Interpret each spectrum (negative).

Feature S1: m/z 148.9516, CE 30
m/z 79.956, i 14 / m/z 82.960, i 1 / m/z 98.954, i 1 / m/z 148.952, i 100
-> The ion is CF3O3S-. Confidence 0.95. Eluted at 0.8 min.
Peak assignments: 82.960 FO2S- (CF2O lost) | 148.952 CF3O3S- (precursor)

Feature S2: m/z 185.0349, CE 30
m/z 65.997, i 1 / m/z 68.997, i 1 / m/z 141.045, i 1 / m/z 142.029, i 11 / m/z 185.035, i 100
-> Likely formula C10H6N2O2 ([M-H]-, ion C10H5N2O2-). Confidence 0.98. Eluted at 1.3 min.
Peak assignments: 65.997 C3NO- | 68.997 C3HO2- | 141.045 C9H5N2- (CO2 lost) | 185.035 C10H5N2O2- (precursor)

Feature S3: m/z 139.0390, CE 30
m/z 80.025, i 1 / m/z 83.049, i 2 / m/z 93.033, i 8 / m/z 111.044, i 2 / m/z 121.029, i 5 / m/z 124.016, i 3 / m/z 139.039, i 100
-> The ion is C7H7O3-. Confidence 1.00. Eluted at 1.3 min.
Peak assignments: 83.049 C5H7O- (C2O2 lost) | 93.033 C6H5O- (CH2O2 lost) | 111.044 C6H7O2- (CO lost) | 121.029 C7H5O2- (H2O lost) | 124.016 C6H4O3-• | 139.039 C7H7O3- (precursor)

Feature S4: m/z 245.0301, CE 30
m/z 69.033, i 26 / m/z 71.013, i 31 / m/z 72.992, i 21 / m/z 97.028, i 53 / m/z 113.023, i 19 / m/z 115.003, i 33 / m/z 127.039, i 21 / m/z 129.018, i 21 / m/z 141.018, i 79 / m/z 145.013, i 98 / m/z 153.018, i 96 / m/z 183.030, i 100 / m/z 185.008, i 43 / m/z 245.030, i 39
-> The ion is C9H9O8-. Confidence 0.99. Eluted at 1.4 min.
Peak assignments: 69.033 C4H5O- | 71.013 C3H3O2- | 72.992 C2HO3- | 97.028 C5H5O2- | 113.023 C5H5O3- | 115.003 C4H3O4- | 127.039 C6H7O3- | 129.018 C5H5O4- | 141.018 C6H5O4- | 145.013 C5H5O5- | 153.018 C7H5O4- (C2H4O4 lost) | 183.030 C8H7O5- (CH2O3 lost) | 185.008 C7H5O6- (C2H4O2 lost) | 245.030 C9H9O8- (precursor)

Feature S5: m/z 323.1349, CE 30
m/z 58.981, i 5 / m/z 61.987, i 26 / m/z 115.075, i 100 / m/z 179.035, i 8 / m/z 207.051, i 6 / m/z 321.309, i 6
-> The ion is C13H23O9-. Confidence 0.96. Eluted at 1.8 min.
Peak assignments: 115.075 C6H11O2-

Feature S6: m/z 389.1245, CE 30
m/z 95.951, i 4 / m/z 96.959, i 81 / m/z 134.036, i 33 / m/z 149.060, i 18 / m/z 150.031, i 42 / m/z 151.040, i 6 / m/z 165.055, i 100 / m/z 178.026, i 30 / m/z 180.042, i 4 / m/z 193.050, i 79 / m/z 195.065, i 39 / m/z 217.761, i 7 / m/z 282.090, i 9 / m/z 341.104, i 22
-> The ion is C20H21O8-. Confidence 0.96. Eluted at 1.8 min.
Peak assignments: 134.036 C8H6O2-• | 149.060 C9H9O2- | 150.031 C8H6O3-• | 165.055 C9H9O3- | 178.026 C9H6O4-• | 193.050 C10H9O4- | 195.065 C10H11O4-

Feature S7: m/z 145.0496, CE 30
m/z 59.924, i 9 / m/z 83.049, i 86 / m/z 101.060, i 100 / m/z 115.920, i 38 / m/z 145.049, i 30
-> The ion is C6H9O4-. Confidence 1.00. Eluted at 2.1 min.
Peak assignments: 83.049 C5H7O- (CH2O3 lost) | 101.060 C5H9O2- (CO2 lost) | 145.049 C6H9O4- (precursor)

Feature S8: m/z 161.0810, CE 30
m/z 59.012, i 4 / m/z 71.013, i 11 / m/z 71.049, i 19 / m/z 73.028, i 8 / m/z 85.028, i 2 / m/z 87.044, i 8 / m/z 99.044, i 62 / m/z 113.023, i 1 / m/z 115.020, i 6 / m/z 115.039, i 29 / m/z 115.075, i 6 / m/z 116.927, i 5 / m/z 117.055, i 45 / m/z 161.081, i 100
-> The ion is C7H13O4-. Confidence 1.00. Eluted at 3.7 min.
Peak assignments: 59.012 C2H3O2- | 71.013 C3H3O2- (C4H10O2 lost) | 71.049 C4H7O- (C3H6O3 lost) | 73.028 C3H5O2- (C4H8O2 lost) | 85.028 C4H5O2- (C3H8O2 lost) | 87.044 C4H7O2- (C3H6O2 lost) | 99.044 C5H7O2- (C2H6O2 lost) | 115.039 C5H7O3- (C2H6O lost) | 115.075 C6H11O2- (CH2O2 lost) | 117.055 C5H9O3- (C2H4O lost) | 161.081 C7H13O4- (precursor)

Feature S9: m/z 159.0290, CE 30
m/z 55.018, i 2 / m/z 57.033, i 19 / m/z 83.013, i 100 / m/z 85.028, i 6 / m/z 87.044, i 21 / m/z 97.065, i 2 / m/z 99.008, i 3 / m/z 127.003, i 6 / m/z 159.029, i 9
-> The ion is C6H7O5-. Confidence 1.00. Eluted at 3.7 min.
Peak assignments: 57.033 C3H5O- | 83.013 C4H3O2- (C2H4O3 lost) | 85.028 C4H5O2- (C2H2O3 lost) | 87.044 C4H7O2- (C2O3 lost) | 127.003 C5H3O4- (CH4O lost) | 159.029 C6H7O5- (precursor)

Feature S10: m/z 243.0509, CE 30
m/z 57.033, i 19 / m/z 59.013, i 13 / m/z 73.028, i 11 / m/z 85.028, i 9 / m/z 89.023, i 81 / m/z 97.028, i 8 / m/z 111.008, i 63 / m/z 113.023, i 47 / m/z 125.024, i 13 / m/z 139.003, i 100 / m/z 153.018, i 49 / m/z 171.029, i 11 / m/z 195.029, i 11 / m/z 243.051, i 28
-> Likely formula C10H12O7 ([M-H]-, ion C10H11O7-). Confidence 0.97. Eluted at 4.2 min.
Peak assignments: 57.033 C3H5O- | 59.013 C2H3O2- | 73.028 C3H5O2- | 85.028 C4H5O2- | 89.023 C3H5O3- | 97.028 C5H5O2- | 111.008 C5H3O3- | 113.023 C5H5O3- | 125.024 C6H5O3- | 153.018 C7H5O4- (C3H6O3 lost) | 171.029 C7H7O5- (C3H4O2 lost) | 195.029 C9H7O5- (CH4O2 lost) | 243.051 C10H11O7- (precursor)

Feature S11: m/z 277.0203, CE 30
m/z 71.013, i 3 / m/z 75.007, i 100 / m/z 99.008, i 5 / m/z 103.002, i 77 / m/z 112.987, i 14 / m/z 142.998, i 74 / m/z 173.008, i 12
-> Likely formula C9H10O10 ([M-H]-, ion C9H9O10-). Confidence 0.71. Eluted at 5.1 min.
Peak assignments: 75.007 C2H3O3- | 99.008 C4H3O3- | 103.002 C3H3O4- | 112.987 C4HO4- | 142.998 C5H3O5- | 173.008 C6H5O6-

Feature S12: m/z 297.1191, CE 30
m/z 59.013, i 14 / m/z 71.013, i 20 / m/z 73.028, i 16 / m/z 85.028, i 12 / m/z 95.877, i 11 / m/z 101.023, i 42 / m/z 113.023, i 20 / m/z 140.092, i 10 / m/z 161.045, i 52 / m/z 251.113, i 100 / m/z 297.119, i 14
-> The ion is C11H21O9-. Confidence 1.00. Eluted at 5.2 min.
Peak assignments: 59.013 C2H3O2- | 71.013 C3H3O2- | 73.028 C3H5O2- | 85.028 C4H5O2- | 101.023 C4H5O3- | 113.023 C5H5O3- | 161.045 C6H9O5- | 251.113 C10H19O7- (CH2O2 lost) | 297.119 C11H21O9- (precursor)

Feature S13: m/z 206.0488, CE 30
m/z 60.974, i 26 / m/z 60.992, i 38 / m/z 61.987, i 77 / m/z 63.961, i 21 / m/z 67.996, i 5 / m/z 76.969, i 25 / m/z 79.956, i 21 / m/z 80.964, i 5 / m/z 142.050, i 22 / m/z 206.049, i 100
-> Best ion formula, uncertain: C7H12NO4S-. Confidence 0.51. Eluted at 5.7 min.
Peak assignments: 60.974 CHOS- | 60.992 CHO3- | 76.969 CHO2S- | 80.964 HO3S- | 142.050 C6H8NO3- (CH4OS lost) | 206.049 C7H12NO4S- (precursor)

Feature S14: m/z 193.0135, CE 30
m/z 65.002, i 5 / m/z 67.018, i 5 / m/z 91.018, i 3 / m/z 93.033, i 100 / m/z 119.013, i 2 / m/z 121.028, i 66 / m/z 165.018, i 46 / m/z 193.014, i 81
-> Level 3: related to the [M-H]- ion of 5,7-Dihydroxy-6-methylphthalide, Cc1c(O)cc2c(c1O)C(=O)OC2, with +O -H2 (+13.9793 Da). So [M-H]- of C9H6O5. The scaffold is a hypothesis. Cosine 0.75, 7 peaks. Eluted at 6.0 min.
Peak assignments: 65.002 C4HO- | 93.033 C6H5O- (C3O4 lost) | 121.028 C7H5O2- (C2O3 lost) | 165.018 C8H5O4- (CO lost) | 193.014 C9H5O5- (precursor)

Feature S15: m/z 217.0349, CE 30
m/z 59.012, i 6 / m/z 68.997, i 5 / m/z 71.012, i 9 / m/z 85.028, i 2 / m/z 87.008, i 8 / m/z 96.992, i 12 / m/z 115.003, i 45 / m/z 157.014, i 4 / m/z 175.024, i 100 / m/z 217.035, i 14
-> Likely formula C8H10O7 ([M-H]-, ion C8H9O7-). Likely class: Dihydrofurans. Confidence 0.98. Eluted at 6.2 min.
Structure candidates for C8H10O7 [M-H]-, most likely first: CC(=O)OC1=C(O)C(C(O)CO)OC1=O 0.25 | CC(=O)OC1=C(O)C(=O)OC1C(O)CO 0.25 | CC(=O)OCC(O)C1OC(=O)C(O)=C1O 0.06 | other 0.44
Peak assignments: 59.012 C2H3O2- | 68.997 C3HO2- | 71.012 C3H3O2- | 87.008 C3H3O3- | 96.992 C4HO3- | 115.003 C4H3O4- | 157.014 C6H5O5- (C2H4O2 lost) | 175.024 C6H7O6- (C2H2O lost) | 217.035 C8H9O7- (precursor)

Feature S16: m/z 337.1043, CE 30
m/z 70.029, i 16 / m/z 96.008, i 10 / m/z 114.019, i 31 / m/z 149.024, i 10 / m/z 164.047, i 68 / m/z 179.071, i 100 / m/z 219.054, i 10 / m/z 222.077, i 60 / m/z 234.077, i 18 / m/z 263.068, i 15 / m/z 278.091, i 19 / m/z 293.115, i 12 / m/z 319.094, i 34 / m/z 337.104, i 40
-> The ion is C15H17N2O7-. Confidence 0.99. Eluted at 6.6 min.
Peak assignments: 70.029 C3H4NO- | 96.008 C4H2NO2- | 114.019 C4H4NO3- | 149.024 C8H5O3- | 164.047 C9H8O3-• | 179.071 C10H11O3- | 222.077 C14H10N2O-• | 337.104 C15H17N2O7- (precursor)

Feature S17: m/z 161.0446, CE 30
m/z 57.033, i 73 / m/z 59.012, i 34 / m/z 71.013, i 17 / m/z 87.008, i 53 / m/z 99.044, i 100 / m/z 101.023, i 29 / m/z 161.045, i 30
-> The ion is C6H9O5-. Confidence 1.00. Eluted at 6.6 min.
Peak assignments: 57.033 C3H5O- | 59.012 C2H3O2- | 71.013 C3H3O2- (C3H6O3 lost) | 87.008 C3H3O3- (C3H6O2 lost) | 99.044 C5H7O2- (CH2O3 lost) | 101.023 C4H5O3- (C2H4O2 lost) | 161.045 C6H9O5- (precursor)

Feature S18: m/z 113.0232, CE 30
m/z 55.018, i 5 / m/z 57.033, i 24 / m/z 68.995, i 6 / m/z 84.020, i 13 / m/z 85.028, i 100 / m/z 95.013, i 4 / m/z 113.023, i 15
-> Likely formula C5H6O3 ([M-H]-, ion C5H5O3-). Confidence 0.98. Eluted at 7.5 min.
Structure candidates for C5H6O3 [M-H]-, most likely first: CC1=C(O)C(=O)CO1 0.31 | 3-hydroxy-2-oxopent-3-enal, CC=C(O)C(=O)C=O 0.05 | 5-hydroxy-2-oxopent-3-enal, O=CC(=O)C=CCO 0.04 | CC1=COC(O)C1=O (in silico) 0.03 | other 0.57
Peak assignments: 55.018 C3H3O- (C2H2O2 lost) | 57.033 C3H5O- (C2O2 lost) | 85.028 C4H5O2- (CO lost) | 95.013 C5H3O2- (H2O lost) | 113.023 C5H5O3- (precursor)

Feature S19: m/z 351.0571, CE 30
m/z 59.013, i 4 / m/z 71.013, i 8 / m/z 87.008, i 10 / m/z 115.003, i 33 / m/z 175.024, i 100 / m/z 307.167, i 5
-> The ion is C12H15O12-. Confidence 1.00. Eluted at 7.7 min.
Peak assignments: 59.013 C2H3O2- | 71.013 C3H3O2- | 87.008 C3H3O3- | 115.003 C4H3O4- | 175.024 C6H7O6-

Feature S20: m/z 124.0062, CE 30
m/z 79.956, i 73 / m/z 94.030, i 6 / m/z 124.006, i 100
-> Best structure, with high confidence: Taurine, NCCS(=O)(=O)O (C2H7NO3S, [M-H]-). Likely class: Organic sulfonic acids and derivatives. Confidence 0.93. Eluted at 8.2 min.
Structure candidates for C2H7NO3S [M-H]-, most likely first: Taurine, NCCS(=O)(=O)O 0.93 | dimethylsulfamic acid, CN(C)S(=O)(=O)O 0.04 | other 0.03

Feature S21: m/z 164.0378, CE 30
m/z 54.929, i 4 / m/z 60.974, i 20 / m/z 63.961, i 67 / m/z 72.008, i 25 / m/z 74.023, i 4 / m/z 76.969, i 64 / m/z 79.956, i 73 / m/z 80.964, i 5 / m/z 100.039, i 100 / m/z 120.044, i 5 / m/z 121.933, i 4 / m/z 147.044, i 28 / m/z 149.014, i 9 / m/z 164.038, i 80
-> Methionine sulfoxide, C5H11NO3S, [M-H]-, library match (level 2). SMILES OC(=O)C(N)CCS(C)=O. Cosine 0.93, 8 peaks. Eluted at 8.4 min.
Peak assignments: 60.974 CHOS- | 72.008 C2H2NO2- (C3H8OS lost) | 76.969 CHO2S- (C4H9NO lost) | 80.964 HO3S- (C5H9N lost) | 100.039 C4H6NO2- (piece *CCC(N)C(=O)O) | 164.038 C5H10NO3S- (precursor)

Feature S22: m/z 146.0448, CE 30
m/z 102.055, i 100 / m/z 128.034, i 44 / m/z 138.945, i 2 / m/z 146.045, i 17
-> Likely formula C5H9NO4 ([M-H]-, ion C5H8NO4-). Confidence 0.98. Eluted at 8.7 min.
Structure candidates for C5H9NO4 [M-H]-, most likely first: glutamic acid, NC(CCC(=O)O)C(=O)O 0.11 | threo-beta-Methylaspartic acid, CC(C(=O)O)C(N)C(=O)O 0.04 | 3-Aminopentanedioic acid, NC(CC(=O)O)CC(=O)O 0.04 | other 0.81
Peak assignments: 102.055 C4H8NO2- (CO2 lost) | 128.034 C5H6NO3- (H2O lost) | 146.045 C5H8NO4- (precursor)

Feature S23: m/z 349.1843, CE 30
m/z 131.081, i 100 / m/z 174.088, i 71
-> The ion is C12H25N6O6-. Confidence 0.98. Eluted at 8.7 min.
Peak assignments: 131.081 C5H11N2O2- | 174.088 C6H12N3O3-

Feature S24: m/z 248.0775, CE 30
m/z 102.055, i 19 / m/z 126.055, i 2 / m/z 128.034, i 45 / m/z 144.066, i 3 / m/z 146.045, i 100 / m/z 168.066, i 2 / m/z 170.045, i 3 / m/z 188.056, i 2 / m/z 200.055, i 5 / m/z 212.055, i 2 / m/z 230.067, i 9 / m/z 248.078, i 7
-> Likely formula C9H15NO7 ([M-H]-, ion C9H14NO7-). Confidence 0.99. Eluted at 8.7 min.
Structure candidates for C9H15NO7 [M-H]-, most likely first: O=C(O)CCC(NC(=O)CC(O)CO)C(=O)O (in silico) 0.19 | other 0.81
Peak assignments: 102.055 C4H8NO2- | 128.034 C5H6NO3- | 146.045 C5H8NO4- | 200.055 C8H10NO5- (CH4O2 lost) | 230.067 C9H12NO6- (H2O lost) | 248.078 C9H14NO7- (precursor)

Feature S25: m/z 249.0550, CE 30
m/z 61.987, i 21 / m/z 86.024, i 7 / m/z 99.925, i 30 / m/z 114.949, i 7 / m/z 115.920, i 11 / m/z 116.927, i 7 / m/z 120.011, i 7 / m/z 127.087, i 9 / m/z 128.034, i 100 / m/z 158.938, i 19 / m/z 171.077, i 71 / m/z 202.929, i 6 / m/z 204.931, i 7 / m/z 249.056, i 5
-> The ion is C8H13N2O5S-. Likely class: Carboxylic acids and derivatives. Confidence 1.00. Eluted at 9.0 min.
Peak assignments: 86.024 C3H4NO2- | 120.011 C3H6NO2S- | 127.087 C6H11N2O- | 128.034 C5H6NO3- | 171.077 C7H11N2O3- (CH2O2S lost)

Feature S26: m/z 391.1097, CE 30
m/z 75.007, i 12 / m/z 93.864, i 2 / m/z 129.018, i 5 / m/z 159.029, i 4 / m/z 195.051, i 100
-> The ion is C12H23O14-. Confidence 0.98. Eluted at 9.1 min.
Peak assignments: 75.007 C2H3O3- | 129.018 C5H5O4- | 195.051 C6H11O7-

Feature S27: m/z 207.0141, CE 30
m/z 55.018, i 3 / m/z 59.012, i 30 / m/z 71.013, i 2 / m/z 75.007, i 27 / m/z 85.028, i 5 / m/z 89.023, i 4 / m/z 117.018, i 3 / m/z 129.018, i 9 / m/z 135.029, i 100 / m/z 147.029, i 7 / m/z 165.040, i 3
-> Likely formula C6H8O8 ([M-H]-, ion C6H7O8-). Confidence 0.85. Eluted at 9.1 min.
Structure candidates for C6H8O8 [M-H]-, most likely first: 3,4-dihydroxy-2-oxalooxybutanoic acid, O=C(O)C(=O)OC(C(=O)O)C(O)CO 0.29 | other 0.71
Peak assignments: 59.012 C2H3O2- | 75.007 C2H3O3- | 85.028 C4H5O2- | 89.023 C3H5O3- | 129.018 C5H5O4- (CH2O4 lost) | 135.029 C4H7O5- (C2O3 lost)

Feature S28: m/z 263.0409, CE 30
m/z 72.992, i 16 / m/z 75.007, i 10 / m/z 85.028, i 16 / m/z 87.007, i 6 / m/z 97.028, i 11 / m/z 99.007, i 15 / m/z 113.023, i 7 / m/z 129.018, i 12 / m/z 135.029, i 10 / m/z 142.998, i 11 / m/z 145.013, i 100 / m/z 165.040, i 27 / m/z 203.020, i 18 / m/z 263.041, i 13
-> The ion is C9H11O9-. Confidence 0.91. Eluted at 9.3 min.
Peak assignments: 72.992 C2HO3- | 75.007 C2H3O3- | 85.028 C4H5O2- | 87.007 C3H3O3- | 97.028 C5H5O2- | 99.007 C4H3O3- | 113.023 C5H5O3- | 129.018 C5H5O4- | 135.029 C4H7O5- | 142.998 C5H3O5- | 145.013 C5H5O5- | 165.040 C5H9O6- (C4H2O3 lost) | 263.041 C9H11O9- (precursor)

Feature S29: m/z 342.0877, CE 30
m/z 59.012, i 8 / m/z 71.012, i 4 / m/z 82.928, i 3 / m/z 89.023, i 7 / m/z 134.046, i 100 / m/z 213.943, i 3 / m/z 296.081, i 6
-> The ion is C12H16N5O5S-. Confidence 0.96. Eluted at 9.7 min.
Peak assignments: 59.012 C2H3O2- | 89.023 C3H5O3- | 134.046 C5H4N5- | 296.081 C11H14N5O3S- (CH2O2 lost)

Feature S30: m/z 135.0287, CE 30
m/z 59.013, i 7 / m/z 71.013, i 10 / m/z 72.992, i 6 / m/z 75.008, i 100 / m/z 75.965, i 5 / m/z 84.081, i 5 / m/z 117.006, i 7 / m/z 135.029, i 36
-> The ion is C4H7O5-. Confidence 1.00. Eluted at 9.8 min.
Peak assignments: 59.013 C2H3O2- (C2H4O3 lost) | 71.013 C3H3O2- (CH2O2 + H2O lost) | 72.992 C2HO3- (C2H6O2 lost) | 75.008 C2H3O3- (C2H4O2 lost) | 135.029 C4H7O5- (precursor)

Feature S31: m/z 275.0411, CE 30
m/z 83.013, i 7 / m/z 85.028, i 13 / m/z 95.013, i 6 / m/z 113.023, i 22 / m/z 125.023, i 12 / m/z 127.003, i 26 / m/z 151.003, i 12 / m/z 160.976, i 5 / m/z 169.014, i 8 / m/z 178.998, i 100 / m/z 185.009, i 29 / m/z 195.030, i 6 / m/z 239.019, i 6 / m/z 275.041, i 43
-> Best ion formula, uncertain: C10H11O9-. Confidence 0.66. Eluted at 10.1 min.
Peak assignments: 83.013 C4H3O2- | 85.028 C4H5O2- | 95.013 C5H3O2- | 113.023 C5H5O3- | 125.023 C6H5O3- | 127.003 C5H3O4- | 169.014 C7H5O5- | 185.009 C7H5O6- (C3H6O3 lost) | 239.019 C10H7O7- (2 H2O lost) | 275.041 C10H11O9- (precursor)

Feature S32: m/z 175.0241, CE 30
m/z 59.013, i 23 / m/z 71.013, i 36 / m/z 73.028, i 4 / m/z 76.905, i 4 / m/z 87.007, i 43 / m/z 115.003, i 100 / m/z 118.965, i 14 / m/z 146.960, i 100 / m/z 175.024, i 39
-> The ion is C6H7O6-. Confidence 1.00. Eluted at 13.2 min.
Peak assignments: 59.013 C2H3O2- | 71.013 C3H3O2- | 87.007 C3H3O3- (C3H4O3 lost) | 115.003 C4H3O4- (C2H4O2 lost) | 175.024 C6H7O6- (precursor)

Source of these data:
Organism: Arabidopsis thaliana
Mass spectrometer: Thermo Q Exactive HF hybrid Orbitrap
Preparation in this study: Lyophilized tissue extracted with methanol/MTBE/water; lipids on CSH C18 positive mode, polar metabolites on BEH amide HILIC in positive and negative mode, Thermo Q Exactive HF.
Method: HILIC amide, negative mode
Material: plant tissue
Dataset: Arabidopsis Nit1 knockout metabolomics
Accession: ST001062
